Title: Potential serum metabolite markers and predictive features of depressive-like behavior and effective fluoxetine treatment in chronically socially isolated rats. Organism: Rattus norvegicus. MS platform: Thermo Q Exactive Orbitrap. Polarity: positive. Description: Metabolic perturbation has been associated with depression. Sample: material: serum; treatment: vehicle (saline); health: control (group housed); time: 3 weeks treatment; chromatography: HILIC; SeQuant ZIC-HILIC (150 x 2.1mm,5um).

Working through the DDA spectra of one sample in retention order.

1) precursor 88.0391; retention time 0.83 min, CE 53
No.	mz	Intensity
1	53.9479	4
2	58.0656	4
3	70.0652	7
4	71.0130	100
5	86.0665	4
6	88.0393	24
Ion formula C3H6NO2+; adduct and structure open. (p = 1.00).
Fragment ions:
- m/z 71.0130 C3H3O2+
- m/z 88.0393 C3H6NO2+ (precursor)

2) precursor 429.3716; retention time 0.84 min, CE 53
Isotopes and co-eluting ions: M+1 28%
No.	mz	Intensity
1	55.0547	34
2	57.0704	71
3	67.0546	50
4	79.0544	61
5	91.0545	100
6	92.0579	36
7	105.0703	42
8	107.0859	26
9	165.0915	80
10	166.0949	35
Ion formula C29H49O2+; adduct and structure open. (p = 0.97).
Structure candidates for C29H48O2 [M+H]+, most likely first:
- 36% Cc1c(C)c2c(c(C)c1O)C=CC(C)(CCCC(C)CCCC(C)CCCC(C)C)O2
- 10% CC(=CCC1=C(C)C(=O)C(C)=C(C)C1=O)CCCC(C)CCCC(C)CCCC(C)C
- 54% not listed
Fragment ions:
- m/z 55.0547 C4H7+
- m/z 57.0704 C4H9+
- m/z 67.0546 C5H7+
- m/z 79.0544 C6H7+
- m/z 91.0545 C7H7+
- m/z 105.0703 C8H9+
- m/z 107.0859 C8H11+
- m/z 165.0915 C10H13O2+

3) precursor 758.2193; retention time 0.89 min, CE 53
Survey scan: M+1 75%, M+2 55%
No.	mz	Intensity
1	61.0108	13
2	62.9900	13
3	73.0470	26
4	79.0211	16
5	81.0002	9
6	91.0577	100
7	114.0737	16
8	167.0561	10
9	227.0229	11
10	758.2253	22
No annotation.

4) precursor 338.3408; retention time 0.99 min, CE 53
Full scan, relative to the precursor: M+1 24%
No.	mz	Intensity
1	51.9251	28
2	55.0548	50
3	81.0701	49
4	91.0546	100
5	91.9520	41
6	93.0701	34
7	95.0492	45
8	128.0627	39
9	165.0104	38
Tentative composition C22H44NO+. (p = 0.86).
Fragment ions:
- m/z 55.0548 C4H7+
- m/z 81.0701 C6H9+
- m/z 91.0546 C7H7+
- m/z 93.0701 C7H9+
- m/z 95.0492 C6H7O+

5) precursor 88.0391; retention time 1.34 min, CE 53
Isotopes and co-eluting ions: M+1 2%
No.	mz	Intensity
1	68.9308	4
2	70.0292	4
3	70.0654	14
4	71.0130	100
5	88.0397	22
Ion formula C3H6NO2+; adduct and structure open. (p = 1.00).
Fragment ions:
- m/z 71.0130 C3H3O2+
- m/z 88.0397 C3H6NO2+ (precursor)

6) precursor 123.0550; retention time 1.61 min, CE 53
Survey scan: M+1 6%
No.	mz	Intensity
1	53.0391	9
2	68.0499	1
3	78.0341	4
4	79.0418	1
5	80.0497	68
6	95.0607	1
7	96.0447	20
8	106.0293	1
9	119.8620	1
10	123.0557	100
Putatively Nicotinamide (C6H6N2O, [M+H]+): NC(=O)c1cccnc1. Compound class: Pyridines and derivatives.
Fragment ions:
- m/z 53.0391 C4H5+
- m/z 68.0499 C4H6N+
- m/z 78.0341 C5H4N+
- m/z 80.0497 C5H6N+
- m/z 96.0447 C5H6NO+
- m/z 106.0293 C6H4NO+
- m/z 123.0557 C6H7N2O+ (precursor)

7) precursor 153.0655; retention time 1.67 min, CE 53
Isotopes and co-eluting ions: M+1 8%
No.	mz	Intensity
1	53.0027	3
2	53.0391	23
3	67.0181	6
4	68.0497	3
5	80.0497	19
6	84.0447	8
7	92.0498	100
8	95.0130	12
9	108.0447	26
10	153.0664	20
C7H8N2O2, [M+H]+, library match (level 2). SMILES c1cc(=O)c(C(=N)O)cn1C. Class: Pyridines and derivatives.
Fragment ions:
- m/z 53.0027 C3HO+
- m/z 53.0391 C4H5+
- m/z 67.0181 C4H3O+
- m/z 68.0497 C4H6N+
- m/z 80.0497 C5H6N+
- m/z 84.0447 C4H6NO+
- m/z 92.0498 C6H6N+
- m/z 95.0130 C5H3O2+
- m/z 108.0447 C6H6NO+
- m/z 153.0664 C7H9N2O2+ (precursor)

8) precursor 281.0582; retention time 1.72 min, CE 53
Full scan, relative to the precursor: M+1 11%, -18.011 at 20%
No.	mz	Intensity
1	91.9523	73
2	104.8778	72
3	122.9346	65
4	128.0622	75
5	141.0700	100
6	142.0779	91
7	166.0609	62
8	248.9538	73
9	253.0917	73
Not annotated.

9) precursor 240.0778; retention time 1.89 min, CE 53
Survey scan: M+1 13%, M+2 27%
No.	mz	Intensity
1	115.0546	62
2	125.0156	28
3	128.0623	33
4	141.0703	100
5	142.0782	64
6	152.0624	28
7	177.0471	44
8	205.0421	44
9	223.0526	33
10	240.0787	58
Ion formula C12H15ClNO2+; adduct and structure open. Likely class: Benzene and substituted derivatives. (p = 0.99).
Fragment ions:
- m/z 115.0546 C9H7+
- m/z 125.0156 C7H6Cl+
- m/z 128.0623 C10H8+•
- m/z 141.0703 C11H9+
- m/z 142.0782 C11H10+•
- m/z 152.0624 C12H8+•
- m/z 177.0471 C11H10Cl+
- m/z 205.0421 C12H10ClO+
- m/z 223.0526 C12H12ClO2+
- m/z 240.0787 C12H15ClNO2+ (precursor)

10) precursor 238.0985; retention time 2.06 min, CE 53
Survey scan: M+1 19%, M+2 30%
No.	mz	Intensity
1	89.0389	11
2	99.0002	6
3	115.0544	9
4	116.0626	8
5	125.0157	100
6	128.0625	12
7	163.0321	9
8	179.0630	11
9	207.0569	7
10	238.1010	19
Ion formula C13H17ClNO+; adduct and structure open. Likely class: Benzene and substituted derivatives. (p = 1.00).
Fragment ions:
- m/z 89.0389 C7H5+
- m/z 99.0002 C5H4Cl+
- m/z 115.0544 C9H7+
- m/z 125.0157 C7H6Cl+
- m/z 128.0625 C10H8+•
- m/z 163.0321 C10H8Cl+
- m/z 179.0630 C11H12Cl+
- m/z 207.0569 C12H12ClO+
- m/z 238.1010 C13H17ClNO+ (precursor)

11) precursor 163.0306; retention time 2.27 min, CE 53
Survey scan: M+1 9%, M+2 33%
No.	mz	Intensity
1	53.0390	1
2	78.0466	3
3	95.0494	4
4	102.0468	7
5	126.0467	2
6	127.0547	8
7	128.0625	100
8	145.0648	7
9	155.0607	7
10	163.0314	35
Ion C10H8Cl+, likely [M+H]+ of C10H7Cl; structure open. (p = 0.98).
Structure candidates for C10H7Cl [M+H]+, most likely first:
- 30% 1-Chloronaphthalene, Clc1cccc2ccccc12
- 10% 2-Chloronaphthalene, Clc1ccc2ccccc2c1
- 60% not listed
Fragment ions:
- m/z 127.0547 C10H7+
- m/z 128.0625 C10H8+•
- m/z 163.0314 C10H8Cl+ (precursor)

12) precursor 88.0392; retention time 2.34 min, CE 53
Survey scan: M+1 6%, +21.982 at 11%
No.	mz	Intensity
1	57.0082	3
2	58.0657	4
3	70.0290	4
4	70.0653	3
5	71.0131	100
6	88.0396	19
Ion formula C3H6NO2+; adduct and structure open. (p = 1.00).
Fragment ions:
- m/z 70.0290 C3H4NO+
- m/z 71.0131 C3H3O2+
- m/z 88.0396 C3H6NO2+ (precursor)
